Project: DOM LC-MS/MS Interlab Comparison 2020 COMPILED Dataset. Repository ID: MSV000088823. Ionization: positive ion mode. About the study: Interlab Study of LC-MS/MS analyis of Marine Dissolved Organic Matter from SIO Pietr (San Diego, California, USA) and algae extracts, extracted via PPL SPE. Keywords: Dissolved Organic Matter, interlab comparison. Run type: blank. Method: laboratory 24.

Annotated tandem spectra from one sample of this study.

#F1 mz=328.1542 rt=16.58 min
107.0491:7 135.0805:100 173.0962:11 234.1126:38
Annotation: C19H22NO4+; most likely C19H21NO4 as [M+H]+. No structure assigned. (p = 0.86).
Peak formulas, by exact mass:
107.0491 C7H7O+
135.0805 C9H11O+
173.0962 C12H13O+
234.1126 C13H16NO3+ (loss of C6H6O)

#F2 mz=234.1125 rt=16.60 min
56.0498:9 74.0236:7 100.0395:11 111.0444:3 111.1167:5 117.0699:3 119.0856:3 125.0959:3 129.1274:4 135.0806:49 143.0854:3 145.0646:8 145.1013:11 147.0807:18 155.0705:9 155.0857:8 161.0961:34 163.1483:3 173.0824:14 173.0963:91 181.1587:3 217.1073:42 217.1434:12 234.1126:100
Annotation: C13H16NO3+; most likely C13H15NO3 as [M+H]+. No structure assigned. (p = 0.92).
Peak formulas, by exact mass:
56.0498 C3H6N+
74.0236 C2H4NO2+
100.0395 C4H6NO2+
135.0806 C9H11O+ (loss of C4H5NO2)
145.0646 C10H9O+ (loss of C3H7NO2)
145.1013 C11H13+ (loss of C2H3NO3)
147.0807 C10H11O+ (loss of C3H5NO2)
155.0705 C8H11O3+ (loss of C5H5N)
155.0857 C12H11+ (loss of CH5NO3)
161.0961 C11H13O+ (loss of C2H3NO2)
173.0963 C12H13O+ (loss of CH3NO2)
234.1126 precursor

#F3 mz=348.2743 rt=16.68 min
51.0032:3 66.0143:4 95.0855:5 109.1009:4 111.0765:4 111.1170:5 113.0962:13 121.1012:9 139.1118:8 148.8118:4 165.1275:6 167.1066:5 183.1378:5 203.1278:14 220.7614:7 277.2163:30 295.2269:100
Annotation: C18H38NO5+; most likely C18H34O5 as [M+NH4]+. No structure assigned. Class: Fatty Acyls. (p = 0.95).
Peak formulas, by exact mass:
95.0855 C7H11+
109.1009 C8H13+
111.1170 C8H15+
113.0962 C7H13O+
121.1012 C9H13+
139.1118 C9H15O+
165.1275 C11H17O+
167.1066 C10H15O2+
183.1378 C11H19O2+
203.1278 C10H19O4+
277.2163 C18H29O2+ (loss of H9NO3)
295.2269 C18H31O3+ (loss of 2 H2O + NH3)

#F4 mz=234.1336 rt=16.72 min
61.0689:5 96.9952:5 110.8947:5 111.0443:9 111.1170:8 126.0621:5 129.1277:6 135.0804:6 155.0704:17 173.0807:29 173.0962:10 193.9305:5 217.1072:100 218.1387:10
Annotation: Lactone G (AA-DEG), O=C1CCCCC(=O)OCCOCCO1 or a close isomer (C10H16O5, [M+NH4]+). (p = 0.90).
Structure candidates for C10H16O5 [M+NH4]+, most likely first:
Lactone G (AA-DEG), O=C1CCCCC(=O)OCCOCCO1, p=0.44
none of these, p=0.56
Peak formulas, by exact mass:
111.0443 C6H7O2+
111.1170 C8H15+
129.1277 C8H17O+
135.0804 C9H11O+ (loss of CH9NO4)
155.0704 C8H11O3+ (loss of C2H9NO2)
173.0807 C8H13O4+ (loss of C2H7NO)
217.1072 C10H17O5+ (loss of NH3)

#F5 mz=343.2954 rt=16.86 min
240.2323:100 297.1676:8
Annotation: Ion formula C19H39N2O3+; adduct and structure open. Class: Carboxylic acids and derivatives. (p = 1.00).
Peak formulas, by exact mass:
240.2323 C15H30NO+

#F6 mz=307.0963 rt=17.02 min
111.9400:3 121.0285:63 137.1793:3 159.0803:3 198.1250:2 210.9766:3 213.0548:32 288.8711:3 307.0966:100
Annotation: Ion formula C19H15O4+; adduct and structure open. (p = 0.99).
Peak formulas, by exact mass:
121.0285 C7H5O2+
159.0803 C11H11O+
213.0548 C13H9O3+ (loss of C6H6O)
307.0966 precursor

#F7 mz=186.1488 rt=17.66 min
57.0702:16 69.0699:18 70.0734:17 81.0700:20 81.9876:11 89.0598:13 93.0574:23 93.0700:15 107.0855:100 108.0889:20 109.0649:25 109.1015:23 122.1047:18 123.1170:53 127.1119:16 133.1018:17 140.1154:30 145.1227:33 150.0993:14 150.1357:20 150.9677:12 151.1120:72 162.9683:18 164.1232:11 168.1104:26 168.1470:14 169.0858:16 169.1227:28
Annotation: Ion formula C10H20NO2+; adduct and structure open. (p = 1.00).
Peak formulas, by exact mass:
57.0702 C4H9+
69.0699 C5H9+
81.0700 C6H9+
93.0700 C7H9+ (loss of C3H11NO2)
107.0855 C8H11+ (loss of C2H9NO2)
109.0649 C7H9O+ (loss of C3H11NO)
109.1015 C8H13+ (loss of C2H7NO2)
123.1170 C9H15+ (loss of CH5NO2)
127.1119 C8H15O+ (loss of C2H5NO)
133.1018 C10H13+ (loss of 2 H2O + NH3)
145.1227 C8H17O2+ (loss of C2H3N)
151.1120 C10H15O+ (loss of H2O + NH3)
169.1227 C10H17O2+ (loss of NH3)

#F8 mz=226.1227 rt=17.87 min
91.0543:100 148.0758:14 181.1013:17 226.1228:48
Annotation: C15H16NO+; most likely C15H15NO as [M+H]+. No structure assigned. (p = 0.99).
Structure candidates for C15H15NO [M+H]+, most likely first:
N,N-dibenzylformamide, O=CN(Cc1ccccc1)Cc1ccccc1, p=0.35
N-Benzyl-2-phenylacetamide, O=C(Cc1ccccc1)NCc1ccccc1, p=0.12
none of these, p=0.53
Peak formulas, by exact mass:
91.0543 C7H7+
148.0758 C9H10NO+ (loss of C6H6)
181.1013 C14H13+ (loss of CH3NO)
226.1228 precursor

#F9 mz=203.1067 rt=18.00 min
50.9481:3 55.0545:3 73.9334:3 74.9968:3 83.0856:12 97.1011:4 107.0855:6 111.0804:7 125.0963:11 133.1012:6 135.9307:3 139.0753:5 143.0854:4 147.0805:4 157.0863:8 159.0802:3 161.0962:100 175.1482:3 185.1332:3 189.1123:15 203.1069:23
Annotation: Ion formula C13H15O2+; adduct and structure open. This ion alone may not settle the call. (p = 0.98).
Peak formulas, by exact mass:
83.0856 C6H11+
107.0855 C8H11+ (loss of C5H4O2)
111.0804 C7H11O+ (loss of C6H4O)
133.1012 C10H13+ (loss of C3H2O2)
139.0753 C8H11O2+ (loss of C5H4)
161.0962 C11H13O+ (loss of C2H2O)
203.1069 precursor

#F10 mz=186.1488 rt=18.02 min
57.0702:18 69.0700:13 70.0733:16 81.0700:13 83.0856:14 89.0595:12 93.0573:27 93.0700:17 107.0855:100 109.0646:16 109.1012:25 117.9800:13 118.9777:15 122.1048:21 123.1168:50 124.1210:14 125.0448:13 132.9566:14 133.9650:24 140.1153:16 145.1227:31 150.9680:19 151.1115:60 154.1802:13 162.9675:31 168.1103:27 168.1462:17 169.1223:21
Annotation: Ion formula C10H20NO2+; adduct and structure open. (p = 1.00).
Peak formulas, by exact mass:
57.0702 C4H9+
69.0700 C5H9+
81.0700 C6H9+
83.0856 C6H11+
93.0700 C7H9+ (loss of C3H11NO2)
107.0855 C8H11+ (loss of C2H9NO2)
109.0646 C7H9O+ (loss of C3H11NO)
109.1012 C8H13+ (loss of C2H7NO2)
123.1168 C9H15+ (loss of CH5NO2)
145.1227 C8H17O2+ (loss of C2H3N)
151.1115 C10H15O+ (loss of H2O + NH3)
169.1223 C10H17O2+ (loss of NH3)

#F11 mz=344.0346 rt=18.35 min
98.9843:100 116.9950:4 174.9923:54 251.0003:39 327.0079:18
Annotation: C9H22Cl3NO4P+; most likely C9H18Cl3O4P as [M+NH4]+. No structure assigned. (p = 0.97).
Structure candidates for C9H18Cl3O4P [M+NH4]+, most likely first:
Tris(1-chloro-2-propyl)phosphate, CC(CCl)OP(=O)(OC(C)CCl)OC(C)CCl, p=0.30
Tris(3-chloropropyl) phosphate, O=P(OCCCCl)(OCCCCl)OCCCCl, p=0.07
Tris(2-chloropropyl) phosphate, CC(Cl)COP(=O)(OCC(C)Cl)OCC(C)Cl, p=0.05
bis(1-chloropropan-2-yl) 2-chloropropyl phosphate, CC(Cl)COP(=O)(OC(C)CCl)OC(C)CCl, p=0.04
none of these, p=0.54
Peak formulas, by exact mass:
327.0079 C9H19Cl3O4P+ (loss of NH3)

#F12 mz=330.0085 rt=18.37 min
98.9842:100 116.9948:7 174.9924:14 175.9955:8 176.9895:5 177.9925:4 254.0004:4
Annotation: Unassigned.

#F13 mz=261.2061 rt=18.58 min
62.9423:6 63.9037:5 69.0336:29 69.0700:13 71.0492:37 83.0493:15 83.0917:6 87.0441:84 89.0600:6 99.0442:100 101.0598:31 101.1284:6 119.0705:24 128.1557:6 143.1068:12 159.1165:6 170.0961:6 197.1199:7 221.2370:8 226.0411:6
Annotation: Ion formula C14H29O4+; adduct and structure open. (p = 0.91).
Peak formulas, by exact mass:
69.0336 C4H5O+
69.0700 C5H9+
71.0492 C4H7O+
83.0493 C5H7O+
87.0441 C4H7O2+
99.0442 C5H7O2+
101.0598 C5H9O2+
119.0705 C5H11O3+
143.1068 C8H15O2+
159.1165 C12H15+

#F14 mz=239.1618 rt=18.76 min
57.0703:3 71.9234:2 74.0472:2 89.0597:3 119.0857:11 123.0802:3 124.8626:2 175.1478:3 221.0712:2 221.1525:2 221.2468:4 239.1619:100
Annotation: C12H24NaO3+; most likely C12H24O3 as [M+Na]+. No structure assigned. This ion alone may not settle the call. (p = 0.91).
Peak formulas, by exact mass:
57.0703 C4H9+
119.0857 C9H11+
123.0802 C8H11O+
239.1619 precursor

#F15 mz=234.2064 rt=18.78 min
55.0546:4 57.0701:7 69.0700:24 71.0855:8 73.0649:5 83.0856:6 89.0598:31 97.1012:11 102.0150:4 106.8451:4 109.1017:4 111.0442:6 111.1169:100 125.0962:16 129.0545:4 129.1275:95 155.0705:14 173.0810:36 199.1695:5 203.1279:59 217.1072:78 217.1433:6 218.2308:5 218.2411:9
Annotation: C12H28NO3+; most likely C12H24O3 as [M+NH4]+. No structure assigned. (p = 0.99).
Peak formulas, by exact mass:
57.0701 C4H9+
69.0700 C5H9+
71.0855 C5H11+
73.0649 C4H9O+
83.0856 C6H11+
97.1012 C7H13+
111.1169 C8H15+
125.0962 C8H13O+
129.1275 C8H17O+
199.1695 C12H23O2+ (loss of H2O + NH3)

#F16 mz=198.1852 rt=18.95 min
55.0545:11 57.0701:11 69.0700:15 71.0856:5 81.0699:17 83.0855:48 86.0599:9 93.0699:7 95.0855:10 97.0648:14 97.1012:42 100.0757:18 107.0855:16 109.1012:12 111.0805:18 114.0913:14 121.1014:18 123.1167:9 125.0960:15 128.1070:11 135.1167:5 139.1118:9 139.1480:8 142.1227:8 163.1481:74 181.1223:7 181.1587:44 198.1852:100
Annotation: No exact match. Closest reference: 12-Hydroxy lauric acid, O=C(O)CCCCCCCCCCCO ([M+H-H2O]+ 199.1693), shifted by -0.9840 (+HN -O). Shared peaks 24, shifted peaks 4. That gives C12H24NO+. Reads as O replaced by NH (such as acid to amide).
Peak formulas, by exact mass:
55.0545 C4H7+
57.0701 C4H9+
69.0700 C5H9+
71.0856 C5H11+
81.0699 C6H9+
83.0855 C6H11+
93.0699 C7H9+
95.0855 C7H11+
97.0648 C6H9O+
97.1012 C7H13+
100.0757 C5H10NO+ (loss of C7H14)
107.0855 C8H11+ (loss of C4H13NO)
109.1012 C8H13+ (loss of C4H11NO)
111.0805 C7H11O+ (loss of C5H13N)
114.0913 C6H12NO+ (loss of C6H12)
121.1014 C9H13+ (loss of C3H11NO)
123.1167 C9H15+ (loss of C3H9NO)
125.0960 C8H13O+ (loss of C4H11N)
128.1070 C7H14NO+ (loss of C5H10)
135.1167 C10H15+ (loss of C2H9NO)
139.1118 C9H15O+ (loss of C3H9N)
139.1480 C10H19+ (loss of C2H5NO)
142.1227 C8H16NO+ (loss of C4H8)
163.1481 C12H19+ (loss of H2O + NH3)
181.1587 C12H21O+ (loss of NH3)
198.1852 precursor

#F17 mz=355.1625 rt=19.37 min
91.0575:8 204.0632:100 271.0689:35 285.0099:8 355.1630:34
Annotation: C18H24N2O4, seen as [M+Na]+; assigned to Isoxaben, CCC(C)(CC)c1cc(NC(=O)c2c(OC)cccc2OC)on1. (p = 0.92).
Structure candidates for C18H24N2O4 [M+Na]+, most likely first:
Isoxaben, CCC(C)(CC)c1cc(NC(=O)c2c(OC)cccc2OC)on1, p=0.92
none of these, p=0.08
Peak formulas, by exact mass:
204.0632 C9H11NNaO3+
271.0689 C12H12N2NaO4+ (loss of C6H12)
355.1630 precursor

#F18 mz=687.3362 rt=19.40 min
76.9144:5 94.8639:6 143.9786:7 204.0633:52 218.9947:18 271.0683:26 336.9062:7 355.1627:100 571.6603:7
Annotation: Ion formula C36H48N4NaO8+; adduct and structure open. (p = 0.97).
Peak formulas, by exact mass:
204.0633 C9H11NNaO3+
355.1627 C18H24N2NaO4+

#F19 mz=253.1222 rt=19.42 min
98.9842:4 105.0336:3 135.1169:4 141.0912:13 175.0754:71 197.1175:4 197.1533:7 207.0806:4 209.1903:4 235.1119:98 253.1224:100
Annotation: C17H17O2+; most likely C17H16O2 as [M+H]+. No structure assigned. (p = 0.96).
Peak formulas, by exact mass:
175.0754 C11H11O2+ (loss of C6H6)
207.0806 C15H11O+ (loss of C2H6O)
235.1119 C17H15O+ (loss of H2O)
253.1224 precursor

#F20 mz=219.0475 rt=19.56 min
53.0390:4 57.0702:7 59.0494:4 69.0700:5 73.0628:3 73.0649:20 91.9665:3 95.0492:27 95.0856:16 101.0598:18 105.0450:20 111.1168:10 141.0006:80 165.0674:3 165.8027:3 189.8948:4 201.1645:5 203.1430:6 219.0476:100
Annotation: Ion formula C12H11O2S+; adduct and structure open. Class: Benzene and substituted derivatives. (p = 1.00).
Peak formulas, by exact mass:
53.0390 C4H5+
95.0492 C6H7O+
141.0006 C6H5O2S+ (loss of C6H6)
219.0476 precursor
